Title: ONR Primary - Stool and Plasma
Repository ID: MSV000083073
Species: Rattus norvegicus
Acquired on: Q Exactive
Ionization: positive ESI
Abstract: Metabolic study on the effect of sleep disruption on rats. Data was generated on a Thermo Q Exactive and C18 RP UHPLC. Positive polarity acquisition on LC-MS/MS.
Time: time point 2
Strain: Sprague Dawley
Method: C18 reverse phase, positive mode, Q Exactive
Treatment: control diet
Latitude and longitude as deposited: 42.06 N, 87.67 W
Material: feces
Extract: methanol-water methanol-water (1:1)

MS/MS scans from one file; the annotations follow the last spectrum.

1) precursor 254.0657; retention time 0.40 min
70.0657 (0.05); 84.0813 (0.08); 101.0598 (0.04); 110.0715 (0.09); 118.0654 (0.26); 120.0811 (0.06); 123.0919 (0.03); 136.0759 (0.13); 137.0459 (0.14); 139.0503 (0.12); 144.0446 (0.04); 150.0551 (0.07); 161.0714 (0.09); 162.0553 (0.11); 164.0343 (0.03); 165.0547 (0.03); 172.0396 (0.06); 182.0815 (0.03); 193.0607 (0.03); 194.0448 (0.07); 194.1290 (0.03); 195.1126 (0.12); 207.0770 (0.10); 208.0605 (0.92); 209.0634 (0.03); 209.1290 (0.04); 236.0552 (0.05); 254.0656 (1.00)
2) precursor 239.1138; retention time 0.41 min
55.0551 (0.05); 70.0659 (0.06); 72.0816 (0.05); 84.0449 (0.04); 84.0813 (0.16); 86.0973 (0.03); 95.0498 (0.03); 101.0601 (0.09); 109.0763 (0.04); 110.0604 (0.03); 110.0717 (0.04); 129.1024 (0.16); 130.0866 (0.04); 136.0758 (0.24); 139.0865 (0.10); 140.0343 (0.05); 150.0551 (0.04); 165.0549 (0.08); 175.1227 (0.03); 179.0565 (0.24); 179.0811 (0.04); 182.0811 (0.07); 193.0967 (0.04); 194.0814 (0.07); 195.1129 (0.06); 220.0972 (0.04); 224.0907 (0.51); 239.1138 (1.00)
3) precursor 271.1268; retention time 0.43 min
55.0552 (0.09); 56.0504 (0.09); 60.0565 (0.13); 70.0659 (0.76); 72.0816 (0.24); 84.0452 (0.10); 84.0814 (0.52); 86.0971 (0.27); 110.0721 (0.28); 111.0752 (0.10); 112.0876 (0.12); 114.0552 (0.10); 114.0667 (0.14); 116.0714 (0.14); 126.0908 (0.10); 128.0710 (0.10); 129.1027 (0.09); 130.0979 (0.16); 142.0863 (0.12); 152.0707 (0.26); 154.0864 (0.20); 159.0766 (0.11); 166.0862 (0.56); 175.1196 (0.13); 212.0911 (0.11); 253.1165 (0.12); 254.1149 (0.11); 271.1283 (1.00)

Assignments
1 (254.0657): C11H12NO6+; most likely C11H11NO6 as [M+H]+. No structure assigned.
Peak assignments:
- 70.0657: C4H8N+ loss of C7H4O6
- 101.0598: C5H9O2+ loss of C6H3NO4
- 118.0654: C8H8N+ loss of C3H4O6
- 120.0811: C8H10N+ loss of C3H2O6
- 136.0759: C8H10NO+ loss of C3H2O5
- 150.0551: C8H8NO2+ loss of C3H4O4
- 162.0553: C9H8NO2+ loss of C2H4O4
- 172.0396: C10H6NO2+ loss of CH6O4
- 194.0448: C9H8NO4+ loss of C2H4O2
- 208.0605: C10H10NO4+ loss of CH2O2
- 236.0552: C11H10NO5+ loss of H2O
- 254.0656: C11H12NO6+ precursor
2 (239.1138): Composition C10H15N4O3+; not identified further.
Peak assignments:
- 55.0551: C4H7+ loss of C6H8N4O3
- 70.0659: C4H8N+ loss of C6H7N3O3
- 72.0816: C4H10N+ loss of C6H5N3O3
- 84.0449: C4H6NO+ loss of C6H9N3O2
- 84.0813: C5H10N+ loss of C5H5N3O3
- 86.0973: C5H12N+ loss of C5H3N3O3
- 95.0498: C6H7O+ loss of C4H8N4O2
- 101.0601: C5H9O2+ loss of C5H6N4O
- 109.0763: C6H9N2+ loss of C4H6N2O3
- 110.0604: C6H8NO+ loss of C4H7N3O2
- 110.0717: C5H8N3+ loss of C5H7NO3
- 129.1024: C6H13N2O+ loss of C4H2N2O2
- 130.0866: C6H12NO2+ loss of C4H3N3O
- 136.0758: C8H10NO+ loss of C2H5N3O2
- 139.0865: C7H11N2O+ loss of C3H4N2O2
- 140.0343: C6H6NO3+ loss of C4H9N3
- 150.0551: C8H8NO2+ loss of C2H7N3O
- 179.0565: C7H7N4O2+ loss of C3H8O
- 179.0811: C9H11N2O2+ loss of CH4N2O
- 182.0811: C9H12NO3+ loss of CH3N3
- 224.0907: C9H12N4O3+•
- 239.1138: C10H15N4O3+ precursor
3 (271.1268): Composition C10H20N2NaO5+; not identified further. This ion alone may not settle the call.
Peak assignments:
- 55.0552: C4H7+
- 56.0504: C3H6N+
- 70.0659: C4H8N+
- 72.0816: C4H10N+ loss of C6H10NNaO5
- 84.0452: C4H6NO+ loss of C6H14NNaO4
- 84.0814: C5H10N+ loss of C5H10NNaO5
- 86.0971: C5H12N+ loss of C5H8NNaO5
- 114.0552: C5H8NO2+ loss of C5H12NNaO3
- 116.0714: C5H10NO2+ loss of C5H10NNaO3
- 126.0908: C7H12NO+ loss of C3H8NNaO4
- 128.0710: C6H10NO2+ loss of C4H10NNaO3
- 129.1027: C6H13N2O+ loss of C4H7NaO4
- 142.0863: C7H12NO2+ loss of C3H8NNaO3
- 152.0707: C8H10NO2+ loss of C2H10NNaO3
- 154.0864: C8H12NO2+ loss of C2H8NNaO3
- 159.0766: C6H11N2O3+ loss of C4H9NaO2
- 166.0862: C9H12NO2+ loss of CH8NNaO3
- 253.1165: C10H18N2NaO4+ loss of H2O
- 271.1283: C10H20N2NaO5+ precursor
